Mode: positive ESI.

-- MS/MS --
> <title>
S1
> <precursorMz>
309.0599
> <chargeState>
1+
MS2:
69.0339   2%
206.0214   2%
221.0448   15% = C11H9O5+ (C3H4O3 lost)
249.0394   18% = C12H9O6+ (C2H4O2 lost)
277.0342   100% = C13H9O7+ (CH4O lost)
278.0374   7%
309.0600   3% = C14H13O8+ precursor
Ion C14H13O8+, likely [M+H]+ of C14H12O8; structure open. Retention 2.7 min.

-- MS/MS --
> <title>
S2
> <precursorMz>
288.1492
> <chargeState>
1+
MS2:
60.0812   2%
85.0286   31%
92.0493   4% = C6H6N+
94.0650   5% = C6H8N+
95.0854   2%
99.0441   1%
127.1125   2%
195.0919   64% = C13H11N2+ (C6H7N lost)
196.0954   2%
200.0919   2%
229.1434   2%
288.1493   100% = C19H18N3+ precursor
Ion C19H18N3+, likely [M+H]+ of C19H17N3; structure open. Likely class: Benzene and substituted derivatives. Retention 2.8 min.
Candidates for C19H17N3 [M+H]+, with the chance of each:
Triphenylguanidine, c1ccc(N=C(Nc2ccccc2)Nc2ccccc2)cc1 0.12
something else 0.88

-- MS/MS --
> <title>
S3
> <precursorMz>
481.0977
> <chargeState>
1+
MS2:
141.0184   6% = C6H5O4+
145.0500   4% = C6H9O4+
153.0187   10% = C7H5O4+
159.0291   12% = C6H7O5+
173.0448   12% = C7H9O5+
193.0133   6% = C9H5O5+
201.0396   14% = C8H9O6+
202.0469   6%
215.0554   11% = C9H11O6+
216.0630   12% = C9H12O6+•
265.0335   16% = C12H9O7+
277.0341   100% = C13H9O7+
278.0383   7%
329.0306   5% = C16H9O8+
333.0593   7% = C16H13O8+
357.0237   7%
417.0455   13% = C19H13O11+ (C2H8O2 lost)
449.0721   10% = C20H17O12+ (CH4O lost)
Best ion formula, uncertain: C21H21O13+. Retention 2.6 min.

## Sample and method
Source given for the study: environmental samples
Mass spectrometer: Q Exactive
Study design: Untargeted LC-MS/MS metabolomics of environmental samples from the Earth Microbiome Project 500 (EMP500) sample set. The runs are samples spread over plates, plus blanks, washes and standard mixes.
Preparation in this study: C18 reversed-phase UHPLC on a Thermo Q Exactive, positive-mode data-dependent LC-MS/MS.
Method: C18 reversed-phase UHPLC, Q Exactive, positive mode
Dataset: EMP 500 Metabolomics
